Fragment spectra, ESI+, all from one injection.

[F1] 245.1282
91.0539 <2>; 98.0602 <7> [C5H8NO+]; 103.0544 <8> [C8H7+]; 105.0705 <2>; 112.0269 <2>; 120.0804 <54> [C8H10N+]; 121.0837 <5>; 126.0790 <4>; 131.0494 <4>; 137.0717 <3>; 148.0752 <4>; 153.0654 <15> [C7H9N2O2+ (C7H8 lost)]; 154.0735 <100> [C7H10N2O2+•]; 155.0768 <6>; 172.1118 <21> [C12H14N+ (C2H3NO2 lost)]; 173.1153 <3>; 217.1332 <9> [C13H17N2O+ (CO lost)]; 245.1283 <10> [C14H17N2O2+ precursor]
Annotation: The ion is C14H17N2O2+. Class: Carboxylic acids and derivatives. tR 253 s.

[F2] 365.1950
91.0555 <25>; 93.0702 <40> [C7H9+]; 95.0483 <29> [C6H7O+]; 105.0698 <27> [C8H9+]; 107.0494 <37> [C7H7O+]; 107.0855 <43> [C8H11+]; 109.0663 <23>; 121.0651 <100> [C8H9O+]; 129.0688 <23>; 131.0859 <40> [C10H11+]; 143.0861 <28> [C11H11+]; 145.1008 <28> [C11H13+]; 149.0591 <32> [C9H9O2+]; 149.0957 <44> [C10H13O+]; 157.1019 <24> [C12H13+]; 159.0813 <29> [C11H11O+]; 165.0901 <28> [C10H13O2+]; 185.0982 <21>
Annotation: Ion C20H29O6+, likely [M+H]+ of C20H28O6; structure open. tR 268 s.
Possible structures for C20H28O6 [M+H]+ (probability): 0.11 CC12CCC(=O)C=C1CCC1C2C(O)CC2(C)C1CCC2(O)OC(=O)O; 0.89 none of these

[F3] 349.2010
79.0549 <24> [C6H7+]; 91.0541 <27> [C7H7+]; 93.0700 <34> [C7H9+]; 105.0701 <18> [C8H9+]; 107.0499 <33> [C7H7O+]; 109.0646 <15> [C7H9O+]; 117.0694 <16> [C9H9+]; 119.0862 <14> [C9H11+]; 121.0647 <100> [C8H9O+]; 129.0690 <16> [C10H9+]; 131.0854 <22> [C10H11+]; 143.0861 <15> [C11H11+]; 149.0596 <34>; 149.0959 <24> [C10H13O+]; 155.0853 <18> [C12H11+]; 157.1015 <15> [C12H13+]; 159.0802 <15> [C11H11O+]; 181.1007 <13> [C14H13+]
Annotation: Level 3: related to the [M+H]+ ion of Hydrocortisone, CC12CCC(=O)C=C1CCC1C2C(O)CC2(C)C1CCC2(O)C(=O)CO, with -CH2 (-14.0157 Da). Ion C20H29O5+, neutral C20H28O5. The link is tentative. tR 292 s.

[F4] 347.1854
79.0549 <25> [C6H7+]; 91.0550 <34> [C7H7+]; 93.0706 <29> [C7H9+]; 105.0702 <28> [C8H9+]; 107.0494 <39> [C7H7O+]; 109.0645 <28> [C7H9O+]; 117.0701 <19> [C9H9+]; 121.0646 <100> [C8H9O+]; 129.0696 <26> [C10H9+]; 131.0853 <24> [C10H11+]; 141.0696 <15> [C11H9+]; 143.0853 <31> [C11H11+]; 145.0654 <14> [C10H9O+]; 147.0797 <20> [C10H11O+]; 149.0602 <34>; 149.0955 <15>; 155.0851 <20> [C12H11+]; 169.1007 <13> [C13H13+]
Annotation: Level 3: related to the [M+H]+ ion of Hydrocortisone, CC12CCC(=O)C=C1CCC1C2C(O)CC2(C)C1CCC2(O)C(=O)CO, with -CH4 (-16.0313 Da). So [M+H]+ of C20H26O5. Treat the relationship as a lead only. tR 293 s.

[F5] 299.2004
117.0687 <38>; 129.0691 <90> [C10H9+]; 131.0851 <61> [C10H11+]; 141.0697 <52> [C11H9+]; 143.0855 <98> [C11H11+]; 155.0850 <100> [C12H11+]; 157.1007 <38> [C12H13+]; 167.0852 <47> [C13H11+]; 169.1013 <71> [C13H13+]; 171.1157 <44>; 181.1011 <51> [C14H13+]; 183.1171 <76> [C14H15+]; 193.1006 <34>; 195.1171 <36> [C15H15+]; 197.1329 <42> [C15H17+]; 225.1266 <34> [C16H17O+ (C4H10O lost)]; 281.1922 <46>; 299.2005 <50> [C20H27O2+ precursor]
Annotation: The ion is C20H27O2+. tR 297 s.
Possible structures for C20H28O3 [M+H-H2O]+ (probability): 0.48 15-deoxy-PGJ2, CCCCCC=CC=C1C(=O)C=CC1CC=CCCCC(=O)O; 0.05 CCC=CCC1C(=O)C=CC1CC=CCC=CCCCC(=O)O; 0.47 none of these

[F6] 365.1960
91.0550 <12> [C7H7+]; 93.0700 <25> [C7H9+]; 103.0535 <12> [C8H7+]; 107.0491 <27> [C7H7O+]; 117.0696 <24> [C9H9+]; 121.0651 <100> [C8H9O+]; 129.0683 <21>; 131.0868 <13>; 133.0645 <12> [C9H9O+]; 135.0817 <13>; 147.0816 <13>; 149.0596 <30> [C9H9O2+]; 155.0851 <12> [C12H11+]; 159.0797 <36> [C11H11O+]; 161.0964 <16> [C11H13O+]; 171.0800 <15> [C12H11O+]; 185.0945 <15>; 219.1030 <12>
Annotation: Ion C20H29O6+, likely [M+H]+ of C20H28O6; structure open. tR 297 s.

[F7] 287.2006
91.0546 <41> [C7H7+]; 93.0695 <25> [C7H9+]; 105.0700 <34> [C8H9+]; 117.0703 <63> [C9H9+]; 119.0856 <39> [C9H11+]; 129.0700 <65> [C10H9+]; 131.0857 <100> [C10H11+]; 133.1004 <26> [C10H13+]; 143.0853 <56> [C11H11+]; 145.1013 <75> [C11H13+]; 147.1161 <25> [C11H15+]; 157.1005 <51> [C12H13+]; 159.1160 <36> [C12H15+]; 169.1011 <24> [C13H13+]; 171.1167 <34> [C13H15+]; 185.1311 <24>; 227.1792 <22> [C17H23+ (C2H4O2 lost)]; 287.2011 <32> [C19H27O2+ precursor]
Annotation: The ion is C19H27O2+. tR 306 s.

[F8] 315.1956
91.0547 <51> [C7H7+]; 105.0704 <40> [C8H9+]; 117.0702 <80> [C9H9+]; 128.0617 <29> [C10H8+•]; 129.0693 <100> [C10H9+]; 131.0853 <65> [C10H11+]; 141.0700 <62> [C11H9+]; 143.0854 <75> [C11H11+]; 145.1008 <52> [C11H13+]; 155.0853 <79> [C12H11+]; 157.1007 <72> [C12H13+]; 159.0805 <29> [C11H11O+]; 167.0847 <43> [C13H11+]; 169.1013 <57> [C13H13+]; 171.1161 <37> [C13H15+]; 181.1012 <57> [C14H13+]; 183.1163 <38> [C14H15+]; 195.1166 <27> [C15H15+]
Annotation: The ion is C20H27O3+. tR 306 s.

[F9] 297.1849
105.0701 <27> [C8H9+]; 117.0700 <29> [C9H9+]; 129.0695 <50> [C10H9+]; 131.0854 <28> [C10H11+]; 141.0693 <100> [C11H9+]; 142.0764 <27>; 143.0858 <40> [C11H11+]; 155.0848 <89> [C12H11+]; 157.1005 <32> [C12H13+]; 165.0694 <24> [C13H9+]; 167.0855 <56> [C13H11+]; 168.0929 <27> [C13H12+•]; 169.1009 <79> [C13H13+]; 181.1007 <72> [C14H13+]; 182.1070 <24>; 183.1157 <34>; 195.1160 <45> [C15H15+]; 297.1847 <34> [C20H25O2+ precursor]
Annotation: The ion is C20H25O2+. tR 307 s.

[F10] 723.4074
353.1723 <5> [C20H26NaO4+]; 355.1884 <18> [C20H28NaO4+]; 356.1908 <4>; 371.1830 <18> [C20H28NaO5+]; 372.1860 <6>; 373.1985 <100> [C20H30NaO5+]; 374.2020 <24>; 375.2081 <5>
Annotation: The ion is C40H60NaO10+. tR 307 s.

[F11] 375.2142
156.1018 <2>; 191.0679 <9> [C9H12NaO3+]; 192.0745 <3>; 204.1128 <7>; 206.1273 <9>; 207.1308 <2>; 269.1133 <2>; 339.1921 <3>; 355.1879 <35>; 356.1899 <8>; 357.2033 <100> [C20H30NaO4+ (H2O lost)]; 358.2086 <14>; 359.2089 <3>; 373.1988 <26>; 375.2140 <74> [C20H32NaO5+ precursor]
Annotation: The ion is C20H32NaO5+. Class: Fatty Acyls. tR 314 s.
Possible structures for C20H32O5 [M+Na]+ (probability): 0.07 Levuglandin D2, CCCCCC(O)C=CC(C(C)=O)C(C=O)CC=CCCCC(=O)O; 0.06 PGD2 (LMFA03010004), CCCCCC(O)C=CC1C(=O)CC(O)C1CC=CCCCC(=O)O; 0.05 PGI2, CCCCCC(O)C=CC1C(O)CC2OC(=CCCCC(=O)O)CC21; 0.82 none of these

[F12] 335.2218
91.0549 <78> [C7H7+]; 93.0702 <44> [C7H9+]; 105.0699 <46> [C8H9+]; 117.0702 <93> [C9H9+]; 119.0856 <45> [C9H11+]; 129.0695 <100> [C10H9+]; 131.0852 <92> [C10H11+]; 141.0695 <91> [C11H9+]; 143.0851 <62> [C11H11+]; 145.1006 <57> [C11H13+]; 155.0854 <69> [C12H11+]; 157.1010 <60> [C12H13+]; 159.0808 <35> [C11H11O+]; 159.1166 <35> [C12H15+]; 169.1008 <41> [C13H13+]; 171.1155 <41>; 181.1006 <37> [C14H13+]; 183.1168 <90> [C14H15+]
Annotation: Ion C20H31O4+, likely [M+H]+ of C20H30O4; structure open. tR 315 s.
Possible structures for C20H30O4 [M+H]+ (probability): 0.17 Prostaglandin J2, CCCCCC(O)C=CC1C(=O)C=CC1CC=CCCCC(=O)O; 0.83 none of these

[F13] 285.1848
79.0544 <28> [C6H7+]; 91.0544 <95> [C7H7+]; 93.0701 <60> [C7H9+]; 105.0692 <36> [C8H9+]; 117.0695 <56> [C9H9+]; 119.0859 <43> [C9H11+]; 128.0625 <54> [C10H8+•]; 129.0695 <100> [C10H9+]; 131.0856 <26> [C10H11+]; 141.0701 <51> [C11H9+]; 142.0764 <38>; 143.0859 <54> [C11H11+]; 145.1008 <21> [C11H13+]; 154.0753 <20>; 155.0856 <61> [C12H11+]; 157.1002 <36>; 169.1002 <30> [C13H13+]; 183.1161 <19> [C14H15+]
Annotation: The ion is C19H25O2+. tR 324 s.

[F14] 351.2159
91.0550 <23> [C7H7+]; 93.0699 <31> [C7H9+]; 105.0699 <27> [C8H9+]; 107.0489 <29> [C7H7O+]; 117.0689 <25> [C9H9+]; 121.0644 <100> [C8H9O+]; 129.0702 <19> [C10H9+]; 131.0848 <31> [C10H11+]; 133.0639 <21> [C9H9O+]; 143.0842 <18>; 145.1008 <30> [C11H13+]; 149.0593 <37> [C9H9O2+]; 151.1106 <41>; 157.1009 <21> [C12H13+]; 163.0753 <27> [C10H11O2+]; 169.1011 <21> [C13H13+]; 189.0897 <21>; 351.2135 <24> [C20H31O5+ precursor]
Annotation: The ion is C20H31O5+. tR 325 s.

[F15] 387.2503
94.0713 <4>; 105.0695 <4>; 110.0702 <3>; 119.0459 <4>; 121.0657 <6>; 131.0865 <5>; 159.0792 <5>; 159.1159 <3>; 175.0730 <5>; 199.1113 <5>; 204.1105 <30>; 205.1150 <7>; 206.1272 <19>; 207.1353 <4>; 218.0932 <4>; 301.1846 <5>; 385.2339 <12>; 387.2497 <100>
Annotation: No annotation. tR 331 s.

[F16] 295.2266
79.0549 <41> [C6H7+]; 81.0706 <34> [C6H9+]; 91.0546 <40> [C7H7+]; 93.0702 <100> [C7H9+]; 95.0858 <45> [C7H11+]; 105.0701 <34> [C8H9+]; 107.0857 <66> [C8H11+]; 109.1011 <19> [C8H13+]; 119.0856 <27> [C9H11+]; 121.1011 <44> [C9H13+]; 131.0851 <14> [C10H11+]; 133.1008 <27> [C10H13+]; 135.1167 <50> [C10H15+]; 145.1016 <19> [C11H13+]; 147.1164 <25> [C11H15+]; 149.1319 <18> [C11H17+]; 159.1170 <11> [C12H15+]; 187.1487 <12>
Annotation: Ion C18H31O3+, likely [M+H]+ of C18H30O3; structure open. tR 336 s.

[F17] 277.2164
79.0549 <45> [C6H7+]; 81.0706 <23> [C6H9+]; 91.0548 <47> [C7H7+]; 93.0701 <100> [C7H9+]; 95.0860 <31> [C7H11+]; 105.0707 <33> [C8H9+]; 107.0854 <59> [C8H11+]; 109.1013 <15> [C8H13+]; 119.0854 <23> [C9H11+]; 121.1016 <36> [C9H13+]; 131.0853 <16> [C10H11+]; 133.1004 <22> [C10H13+]; 135.1168 <66> [C10H15+]; 145.1014 <11> [C11H13+]; 147.1164 <14> [C11H15+]; 149.1323 <24> [C11H17+]; 161.1334 <9> [C12H17+]; 277.2159 <14> [C18H29O2+ precursor]
Annotation: The ion is C18H29O2+. tR 337 s.

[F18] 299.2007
91.0548 <34> [C7H7+]; 105.0698 <24> [C8H9+]; 117.0701 <53> [C9H9+]; 119.0858 <23> [C9H11+]; 128.0621 <35> [C10H8+•]; 129.0698 <100> [C10H9+]; 131.0851 <39> [C10H11+]; 141.0698 <37> [C11H9+]; 142.0770 <19> [C11H10+•]; 143.0852 <83> [C11H11+]; 145.1008 <19> [C11H13+]; 155.0854 <59> [C12H11+]; 157.1006 <38> [C12H13+]; 169.1012 <49> [C13H13+]; 171.1166 <30> [C13H15+]; 183.1162 <31> [C14H15+]; 197.1325 <22> [C15H17+]; 299.2002 <23> [C20H27O2+ precursor]
Annotation: The ion is C20H27O2+. tR 341 s.

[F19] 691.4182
191.0669 <4>; 321.1831 <3>; 339.1934 <31> [C20H28NaO3+]; 340.1966 <7>; 355.1888 <9>; 356.1931 <2>; 357.2035 <100> [C20H30NaO4+]; 358.2069 <26>; 359.2171 <8>; 373.1949 <2>; 375.2143 <2>; 379.1858 <8>
Annotation: The ion is C40H60NaO8+. tR 343 s.

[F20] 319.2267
79.0547 <21> [C6H7+]; 91.0550 <35> [C7H7+]; 93.0703 <28> [C7H9+]; 105.0697 <56> [C8H9+]; 107.0493 <23> [C7H7O+]; 117.0696 <100> [C9H9+]; 119.0856 <30> [C9H11+]; 129.0692 <46> [C10H9+]; 131.0855 <66> [C10H11+]; 143.0855 <63> [C11H11+]; 145.1012 <42> [C11H13+]; 147.1163 <24> [C11H15+]; 157.1008 <38> [C12H13+]; 159.1165 <20> [C12H15+]; 169.1001 <30>; 171.1157 <34>; 181.1021 <23>; 199.1110 <27>
Annotation: The ion is C20H31O3+. tR 352 s.

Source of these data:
Organism or sample type: Halymenia
Instrument: maXis
Study design: Untargeted LC-MS/MS profiling of extracts from different seaweed species collected in Hawaii. The design compares species; there are no interventions.
Preparation in this study: 50% methanol/water extracts of dried seaweed; LC-MS/MS on a Bruker maXis qTOF.
Extract: 50% methanol/water
Material: seaweed thallus
Project: Macroalgae samples from Kona, HI
Repository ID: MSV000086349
